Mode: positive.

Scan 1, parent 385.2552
abundant, over 50%:
70.0650 [C4H8N+]
less abundant, 10 to 50%:
175.1188 [C6H15N4O2+], 183.1494 [C10H19N2O+], 86.0964 [C5H12N+]
low abundance, up to 10%:
385.2566 [C17H33N6O4+ (precursor)], 60.0556, 110.0711 [C5H8N3+], 116.0705 [C5H10NO2+], 271.1751, 272.1718, 83.1161, 92.0105, 129.8793, 83.0037
Interpretation: C17H33N6O4+; most likely C17H32N6O4 as [M+H]+. No structure assigned. (p = 0.97). Observed at 10.0 min. CE 50.
Candidates for C17H32N6O4 [M+H]+, with the chance of each: prolylisoleucylarginine, CCC(C)C(NC(=O)C1CCCN1)C(=O)NC(CCCN=C(N)N)C(=O)O (34%); Pro-Leu-Arg, CC(C)CC(NC(=O)C1CCCN1)C(=O)NC(CCCN=C(N)N)C(=O)O (5%); not listed (61%)

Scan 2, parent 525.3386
abundant, over 50%:
70.0650 [C4H8N+]
less abundant, 10 to 50%:
244.1639, 341.2177 [C16H29N4O4+], 86.0965 [C5H12N+], 147.1126 [C6H15N2O2+]
low abundance, up to 10%:
98.0599 [C5H8NO+], 110.0719 [C5H8N3+], 84.0809 [C5H10N+], 130.0867 [C6H12NO2+], 129.1024 [C6H13N2O+], 195.0887, 178.0620, 184.0144, 226.1564
Interpretation: C25H45N6O6+; most likely C25H44N6O6 as [M+H]+. No structure assigned. (p = 0.98). Observed at 10.0 min. CE 50.
Candidates for C25H44N6O6 [M+H]+, with the chance of each: CCC(C)C(NC(=O)C(C)N)C(=O)N1CCCC1C(=O)N1CCCC1C(=O)NC(CCCCN)C(=O)O (in silico) (15%); CC(C)CC(NC(=O)C(C)N)C(=O)N1CCCC1C(=O)N1CCCC1C(=O)NC(CCCCN)C(=O)O (in silico) (9%); not listed (76%)

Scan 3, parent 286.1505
abundant, over 50%:
70.0650 [C4H8N+], 84.0442 [C4H6NO+]
less abundant, 10 to 50%:
116.0704 [C5H10NO2+], 286.1507 [C11H20N5O4+ (precursor)], 227.1022 [C10H15N2O4+], 154.0610 [C6H8N3O2+], 115.0864 [C5H11N2O+], 112.0868 [C5H10N3+], 158.0918 [C6H12N3O2+]
low abundance, up to 10%:
252.0980, 60.0555, 269.1241 [C11H17N4O4+], 175.1194 [C6H15N4O2+], 72.0806 [C4H10N+]
Interpretation: C11H20N5O4+; most likely C11H19N5O4 as [M+H]+. No structure assigned. Class: Carboxylic acids and derivatives. (p = 0.93). Observed at 10.0 min. CE 50.
Candidates for C11H19N5O4 [M+H]+, with the chance of each: NC(N)=NCCCC(NC(=O)C1CCC(=O)N1)C(=O)O (17%); not listed (83%)

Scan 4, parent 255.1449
abundant, over 50%:
110.0711 [C5H8N3+]
less abundant, 10 to 50%:
83.0602 [C4H7N2+]
low abundance, up to 10%:
93.0445 [C5H5N2+], 209.1395 [C10H17N4O+], 164.1176 [C9H14N3+], 255.1452 [C11H19N4O3+ (precursor)], 156.0768 [C6H10N3O2+]
Interpretation: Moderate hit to histidyl-dl-valine, CC(C)C(NC(=O)C(N)Cc1cnc[nH]1)C(=O)O; C11H18N4O3 as [M+H]+. The formula is firmer than the structure. Observed at 10.0 min. CE 50.

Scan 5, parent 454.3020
abundant, over 50%:
70.0650 [C4H8N+]
less abundant, 10 to 50%:
86.0964 [C5H12N+], 244.1647 [C11H22N3O3+], 341.2181 [C16H29N4O4+], 84.0808 [C5H10N+], 98.0600 [C5H8NO+]
low abundance, up to 10%:
147.1131 [C6H15N2O2+], 183.1488 [C10H19N2O+], 129.1024 [C6H13N2O+], 211.1444 [C11H19N2O2+], 226.1549 [C11H20N3O2+], 130.0862, 126.0555, 164.0821
Interpretation: C22H40N5O5+; most likely C22H39N5O5 as [M+H]+. No structure assigned. Class: Polypeptides. (p = 1.00). Observed at 10.0 min. CE 50.
Candidates for C22H39N5O5 [M+H]+, with the chance of each: CCC(C)C(N)C(=O)N1CCCC1C(=O)N1CCCC1C(=O)NC(CCCCN)C(=O)O (in silico) (20%); not listed (80%)

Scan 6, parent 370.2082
abundant, over 50%:
110.0711 [C5H8N3+]
less abundant, 10 to 50%:
122.0709 [C6H8N3+], 70.0652 [C4H8N+], 167.0932 [C7H11N4O+], 195.0874 [C8H11N4O2+], 156.0771 [C6H10N3O2+]
low abundance, up to 10%:
269.1613 [C12H21N4O3+], 74.0600 [C3H8NO+], 86.0962 [C5H12N+], 239.1139 [C10H15N4O3+], 150.0644, 285.7838, 178.0602 [C8H8N3O2+], 111.9180
Interpretation: C16H28N5O5+; most likely C16H27N5O5 as [M+H]+. No structure assigned. (p = 0.91). Observed at 10.0 min. CE 50.

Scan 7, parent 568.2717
abundant, over 50%:
70.0649 [C4H8N+]
less abundant, 10 to 50%:
127.0866 [C6H11N2O+], 155.0816 [C7H11N2O2+]
low abundance, up to 10%:
244.1301 [C11H14N7+], 86.0602 [C4H8NO+], 171.0769 [C7H11N2O3+], 473.9057
Interpretation: C24H38N7O9+; most likely C24H37N7O9 as [M+H]+. No structure assigned. (p = 0.99). Observed at 10.0 min. CE 50.
Candidates for C24H37N7O9 [M+H]+, with the chance of each: CC(NC(=O)C1CCCN1C(=O)CNC(=O)C1CC(O)CN1C(=O)C1CCCN1C(=O)CN)C(=O)NCC(=O)O (in silico) (18%); not listed (82%)

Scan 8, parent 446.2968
abundant, over 50%:
129.1021 [C6H13N2O+], 84.0807 [C5H10N+]
less abundant, 10 to 50%:
72.0807 [C4H10N+], 216.1331 [C9H18N3O3+]
low abundance, up to 10%:
70.0650 [C4H8N+], 60.0445 [C2H6NO+], 315.2014 [C14H27N4O4+], 86.0966 [C5H12N+], 198.1240 [C9H16N3O2+], 256.1665, 297.1942, 93.9834, 94.8956, 126.0911
Interpretation: C20H40N5O6+; most likely C20H39N5O6 as [M+H]+. No structure assigned. (p = 0.99). Observed at 10.0 min. CE 50.

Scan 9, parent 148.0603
abundant, over 50%:
84.0442 [C4H6NO+]
less abundant, 10 to 50%:
102.0548 [C4H8NO2+], 130.0497 [C5H8NO3+]
low abundance, up to 10%:
56.0494 [C3H6N+], 85.0285 [C4H5O2+], 148.0608 [C5H10NO4+ (precursor)]
Interpretation: C5H9NO4, seen as [M+H]+. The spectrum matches glutamic acid, NC(CCC(=O)O)C(=O)O (MSI level 2). Observed at 10.0 min. CE 50.

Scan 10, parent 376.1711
abundant, over 50%:
86.0961 [C5H12N+], 84.0444 [C4H6NO+], 102.0550 [C4H8NO2+]
less abundant, 10 to 50%:
217.0818 [C8H13N2O5+], 84.0808 [C5H10N+]
Interpretation: C15H26N3O8+; most likely C15H25N3O8 as [M+H]+. No structure assigned. (p = 0.99). Observed at 10.0 min. CE 50.

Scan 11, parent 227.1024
abundant, over 50%:
70.0650 [C4H8N+ pyrrolinium (proline/pyrrolidine immonium)], 84.0443 [C4H6NO+ (piece *C1CCC(=O)N1)], 116.0705 [C5H10NO2+]
low abundance, up to 10%:
58.0650, 68.0494, 86.0964, 56.0494 [C3H6N+], 181.1338, 89.0879, 181.0978 [C9H13N2O2+], 158.1469, 141.9210
Interpretation: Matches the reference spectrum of PyroGlu-Pro. Formula C10H14N2O4, ion [M+H]+, structure O=C1CCC(C(=O)N2CCCC2C(=O)O)N1. Observed at 10.0 min. CE 50.

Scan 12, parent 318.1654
abundant, over 50%:
86.0962 [C5H12N+]
less abundant, 10 to 50%:
72.0807 [C4H10N+], 69.0699 [C5H9+], 205.0824 [C7H13N2O5+], 159.0768 [C6H11N2O3+], 103.9713
low abundance, up to 10%:
101.9621
Interpretation: C13H24N3O6+; most likely C13H23N3O6 as [M+H]+. No structure assigned. (p = 0.93). Observed at 10.0 min. CE 50.
Candidates for C13H23N3O6 [M+H]+, with the chance of each: Leu-Asp-Ala, CC(C)CC(N)C(=O)NC(CC(=O)O)C(=O)NC(C)C(=O)O (15%); Ile-Asp-Ala, CCC(C)C(N)C(=O)NC(CC(=O)O)C(=O)NC(C)C(=O)O (8%); not listed (77%)

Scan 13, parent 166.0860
abundant, over 50%:
120.0806 [C8H10N+]
less abundant, 10 to 50%:
103.0540 [C8H7+], 110.0710
low abundance, up to 10%:
93.0699, 83.0605, 107.0493, 131.0494, 79.0543, 93.0445
Interpretation: C9H12NO2+; most likely C9H11NO2 as [M+H]+. No structure assigned. Class: Carboxylic acids and derivatives. (p = 1.00). Observed at 10.0 min. CE 50.
Candidates for C9H11NO2 [M+H]+, with the chance of each: Phenylalanine, NC(Cc1ccccc1)C(=O)O (37%); not listed (63%)

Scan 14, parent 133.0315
abundant, over 50%:
87.0262 [C4H7S+], 61.0106 [C2H5S+]
less abundant, 10 to 50%:
133.0314 [C5H9O2S+ (precursor)], 44.9793 [CHS+], 87.0997, 74.0235, 58.9950 [C2H3S+], 53.0386 [C4H5+]
low abundance, up to 10%:
85.0284 [C4H5O2+], 57.0334 [C3H5O+], 75.0263, 102.8503
Interpretation: Ion formula C5H9O2S+; adduct and structure open. (p = 1.00). Observed at 10.0 min. CE 50.

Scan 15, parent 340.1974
abundant, over 50%:
110.0711 [C5H8N3+], 86.0964 [C5H12N+]
less abundant, 10 to 50%:
156.0767 [C6H10N3O2+]
low abundance, up to 10%:
281.2307, 70.0650 [C4H8N+], 102.9126, 157.1322, 56.0085
Interpretation: C15H26N5O4+; most likely C15H25N5O4 as [M+H]+. No structure assigned. (p = 0.98). Observed at 10.0 min. CE 50.
Candidates for C15H25N5O4 [M+H]+, with the chance of each: CCC(C)C(NC(=O)C(C)N)C(=O)NC(Cc1cnc[nH]1)C(=O)O (46%); CC(C)CC(NC(=O)C(C)N)C(=O)NC(Cc1cnc[nH]1)C(=O)O (5%); not listed (49%)

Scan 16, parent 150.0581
abundant, over 50%:
56.0494 [C3H6N+], 61.0106 [C2H5S+]
less abundant, 10 to 50%:
104.0527 [C4H10NS+], 133.0317 [C5H9O2S+], 84.0441 [C4H6NO+]
low abundance, up to 10%:
102.0548 [C4H8NO2+], 74.0600 [C3H8NO+], 87.0266 [C4H7S+], 74.0237 [C2H4NO2+], 43.0153, 57.0336 [C3H5O+], 84.9304
Interpretation: Level 2: Methionine | C5H11NO2S | [M+H]+ | CSCCC(N)C(=O)O. Observed at 10.1 min. CE 50.

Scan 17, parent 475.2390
abundant, over 50%:
72.0807 [C4H10N+], 86.0963 [C5H12N+]
less abundant, 10 to 50%:
201.1232 [C9H17N2O3+], 84.0441 [C4H6NO+], 247.1283 [C10H19N2O5+], 102.0550 [C4H8NO2+], 132.1021 [C6H14NO2+], 55.0542 [C4H7+]
low abundance, up to 10%:
70.0288 [C3H4NO+], 74.0236 [C2H4NO2+], 130.0498 [C5H8NO3+], 312.1543 [C14H22N3O5+], 263.0861, 119.0521
Interpretation: C20H35N4O9+; most likely C20H34N4O9 as [M+H]+. No structure assigned. (p = 1.00). Observed at 10.1 min. CE 50.

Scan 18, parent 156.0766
abundant, over 50%:
110.0711 [C5H8N3+ histidine immonium]
less abundant, 10 to 50%:
83.0602 [C4H7N2+ (piece *Cc1cnc[nH]1)]
low abundance, up to 10%:
93.0446 [C5H5N2+], 156.0766 [C6H10N3O2+ (precursor)], 95.0603 [C5H7N2+], 82.0523
Interpretation: histidine, C6H9N3O2, [M+H]+, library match (level 2). SMILES NC(Cc1cnc[nH]1)C(=O)O May be an in-source fragment of scan 15. Observed at 10.1 min. CE 50.

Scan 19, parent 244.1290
abundant, over 50%:
70.0650 [C4H8N+]
less abundant, 10 to 50%:
130.0500 [C5H8NO3+], 84.0806 [C5H10N+], 147.0765 [C5H11N2O3+]
low abundance, up to 10%:
84.0443 [C4H6NO+], 173.1282, 110.0966, 130.0864, 207.1408, 52.0303
Interpretation: Ion formula C10H18N3O4+; adduct and structure open. (p = 1.00). Observed at 10.1 min. CE 50.

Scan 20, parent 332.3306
abundant, over 50%:
91.0541 [C7H7+]
less abundant, 10 to 50%:
332.3308 [C23H42N+ (precursor)], 58.0650 [C3H8N+], 240.2678 [C16H34N+]
low abundance, up to 10%:
84.0807 [C5H10N+], 158.1187, 70.0649 [C4H8N+], 63.9793, 208.7677
Interpretation: Ion formula C23H42N+; adduct and structure open. (p = 1.00). Observed at 10.1 min. CE 50.

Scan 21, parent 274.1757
abundant, over 50%:
84.0806 [C5H10N+]
less abundant, 10 to 50%:
70.0650 [C4H8N+], 72.0808 [C4H10N+], 58.0652 [C3H8N+], 74.0600 [C3H8NO+], 110.0966 [C7H12N+], 56.0494 [C3H6N+], 130.0866 [C6H12NO2+], 173.1278 [C8H17N2O2+], 175.1185, 142.0645 [C10H8N+], 158.0911, 124.8970
Interpretation: Ion formula probably C12H24N3O4+. (p = 0.81). Observed at 10.1 min. CE 50.

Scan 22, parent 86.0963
abundant, over 50%:
86.0963 [C5H12N+ (precursor)], 44.0494 [C2H6N+]
less abundant, 10 to 50%:
69.0697 [C5H9+], 43.0541 [C3H7+], 41.0385 [C3H5+]
low abundance, up to 10%:
57.0572, 42.0337 [C2H4N+], 58.0650, 68.0493, 69.0332
Interpretation: Ion formula C5H12N+; adduct and structure open. Possibly formed in the source. (p = 1.00). Observed at 10.1 min. CE 50.

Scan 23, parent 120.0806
abundant, over 50%:
120.0806 [C8H10N+ (precursor)], 103.0541 [C8H7+]
less abundant, 10 to 50%:
56.0494 [C3H6N+], 74.0599, 93.0698 [C7H9+]
low abundance, up to 10%:
91.0541 [C7H7+], 77.0384 [C6H5+], 102.0549, 42.0337 [C2H4N+], 105.0445, 57.0334, 95.0492, 84.0446, 118.0646
Interpretation: Ion formula C8H10N+; adduct and structure open. (p = 1.00). Observed at 10.1 min. CE 50.

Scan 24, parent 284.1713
abundant, over 50%:
84.0806 [C5H10N+], 70.0650 [C4H8N+]
less abundant, 10 to 50%:
157.1083 [C6H13N4O+], 112.0867 [C5H10N3+], 112.0756 [C6H10NO+], 284.1709 [C12H22N5O3+ (precursor)]
low abundance, up to 10%:
115.0868 [C5H11N2O+], 129.1026 [C6H13N2O+], 201.0990, 73.9599, 246.8103
Interpretation: Ion formula C12H22N5O3+; adduct and structure open. (p = 0.99). Observed at 10.1 min. CE 50.

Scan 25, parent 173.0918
abundant, over 50%:
70.0650 [C4H8N+], 84.0806 [C5H10N+], 116.0704 [C5H10NO2+]
less abundant, 10 to 50%:
56.0494 [C3H6N+], 127.0865 [C6H11N2O+], 100.0756 [C5H10NO+], 82.0651 [C5H8N+], 84.0445 [C4H6NO+], 98.0602 [C5H8NO+]
low abundance, up to 10%:
110.0602 [C6H8NO+], 67.0543 [C5H7+], 173.0924 [C7H13N2O3+ (precursor)], 44.0493 [C2H6N+]
Interpretation: Ion formula C7H13N2O3+; adduct and structure open. Class: Carboxylic acids and derivatives. (p = 1.00). Observed at 10.1 min. CE 50.

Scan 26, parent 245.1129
abundant, over 50%:
70.0650 [C4H8N+]
less abundant, 10 to 50%:
86.0963 [C5H12N+]
low abundance, up to 10%:
158.0597, 130.0654, 199.0862
Interpretation: Ion formula C10H17N2O5+; adduct and structure open. Possibly formed in the source. (p = 1.00). Observed at 10.1 min. CE 50.

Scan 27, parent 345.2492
abundant, over 50%:
84.0806 [C5H10N+]
less abundant, 10 to 50%:
129.1020 [C6H13N2O+], 72.0807 [C4H10N+]
low abundance, up to 10%:
56.0493 [C3H6N+], 272.7642
Interpretation: C16H33N4O4+; most likely C16H32N4O4 as [M+H]+. No structure assigned. Class: Polypeptides. (p = 0.99). Observed at 10.1 min. CE 50.
Candidates for C16H32N4O4 [M+H]+, with the chance of each: Lys-Val-Val, CC(C)C(NC(=O)C(NC(=O)C(N)CCCCN)C(C)C)C(=O)O (30%); Val-Lys-Val, CC(C)C(N)C(=O)NC(CCCCN)C(=O)NC(C(=O)O)C(C)C (4%); not listed (66%)

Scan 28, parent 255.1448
abundant, over 50%:
110.0711 [C5H8N3+]
less abundant, 10 to 50%:
83.0602 [C4H7N2+]
low abundance, up to 10%:
93.0445 [C5H5N2+], 209.1397 [C10H17N4O+], 164.1180 [C9H14N3+], 255.1446 [C11H19N4O3+ (precursor)], 156.0771 [C6H10N3O2+]
Interpretation: Level 3: C11H18N4O3 | [M+H]+ | histidyl-dl-valine or isomer | CC(C)C(NC(=O)C(N)Cc1cnc[nH]1)C(=O)O. Observed at 10.1 min. CE 50.

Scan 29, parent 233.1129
abundant, over 50%:
72.0806 [C4H10N+]
less abundant, 10 to 50%:
55.0541 [C4H7+]
low abundance, up to 10%:
74.0597 [C3H8NO+], 86.0964 [C5H12N+], 56.0494, 57.0571
Interpretation: C9H17N2O5+; most likely C9H16N2O5 as [M+H]+. No structure assigned. (p = 1.00). Observed at 10.1 min. CE 50.
Candidates for C9H16N2O5 [M+H]+, with the chance of each: H-val-asp-oh, CC(C)C(N)C(=O)NC(CC(=O)O)C(=O)O (46%); not listed (54%)

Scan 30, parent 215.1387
abundant, over 50%:
70.0650 [C4H8N+]
low abundance, up to 10%:
72.0806 [C4H10N+]
Interpretation: Ion formula C10H19N2O3+; adduct and structure open. Possibly formed in the source. (p = 1.00). Observed at 10.1 min. CE 50.

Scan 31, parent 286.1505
abundant, over 50%:
70.0650 [C4H8N+], 84.0443 [C4H6NO+]
less abundant, 10 to 50%:
116.0705 [C5H10NO2+], 286.1517 [C11H20N5O4+ (precursor)], 227.1033 [C10H15N2O4+], 158.0931 [C6H12N3O2+], 154.0612 [C6H8N3O2+], 72.0809 [C4H10N+]
low abundance, up to 10%:
115.0863 [C5H11N2O+], 112.0874 [C5H10N3+], 71.0489 [C4H7O+], 252.0986, 175.1190 [C6H15N4O2+]
Interpretation: C11H20N5O4+; most likely C11H19N5O4 as [M+H]+. No structure assigned. Class: Carboxylic acids and derivatives. (p = 0.92). Observed at 10.1 min. CE 50.
Candidates for C11H19N5O4 [M+H]+, with the chance of each: NC(N)=NCCCC(NC(=O)C1CCC(=O)N1)C(=O)O (17%); not listed (83%)

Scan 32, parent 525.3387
abundant, over 50%:
70.0650 [C4H8N+]
less abundant, 10 to 50%:
341.2181 [C16H29N4O4+], 244.1647 [C11H22N3O3+], 86.0962 [C5H12N+], 147.1124 [C6H15N2O2+], 84.0809 [C5H10N+], 129.1022 [C6H13N2O+]
low abundance, up to 10%:
226.1560, 130.0865 [C6H12NO2+], 157.1336 [C8H17N2O+], 98.0599 [C5H8NO+], 126.0555 [C6H8NO2+], 172.0942, 514.1379
Interpretation: C25H45N6O6+; most likely C25H44N6O6 as [M+H]+. No structure assigned. Class: Polypeptides. (p = 1.00). Observed at 10.1 min. CE 50.
Candidates for C25H44N6O6 [M+H]+, with the chance of each: CCC(C)C(NC(=O)C(C)N)C(=O)N1CCCC1C(=O)N1CCCC1C(=O)NC(CCCCN)C(=O)O (in silico) (15%); CC(C)CC(NC(=O)C(C)N)C(=O)N1CCCC1C(=O)N1CCCC1C(=O)NC(CCCCN)C(=O)O (in silico) (9%); not listed (76%)

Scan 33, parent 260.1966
abundant, over 50%:
84.0806 [C5H10N+]
less abundant, 10 to 50%:
86.0964 [C5H12N+], 70.0650 [C4H8N+], 130.0862 [C6H12NO2+], 147.1127 [C6H15N2O2+], 74.0600 [C3H8NO+]
low abundance, up to 10%:
129.1020 [C6H13N2O+], 69.0699 [C5H9+], 56.0494 [C3H6N+], 59.0128 [C2H3O2+], 89.8849, 144.0370, 116.0192, 71.0493 [C4H7O+]
Interpretation: C12H26N3O3+; most likely C12H25N3O3 as [M+H]+. No structure assigned. (p = 0.96). Observed at 10.1 min. CE 50.

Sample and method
Sample origin: Escherichia coli
Mass spectrometer: Thermo Orbitrap Exploris 240
Time: 0 h
Material: culture supernatant
Dose: 4x MIC
Strain: clinical isolate
Study: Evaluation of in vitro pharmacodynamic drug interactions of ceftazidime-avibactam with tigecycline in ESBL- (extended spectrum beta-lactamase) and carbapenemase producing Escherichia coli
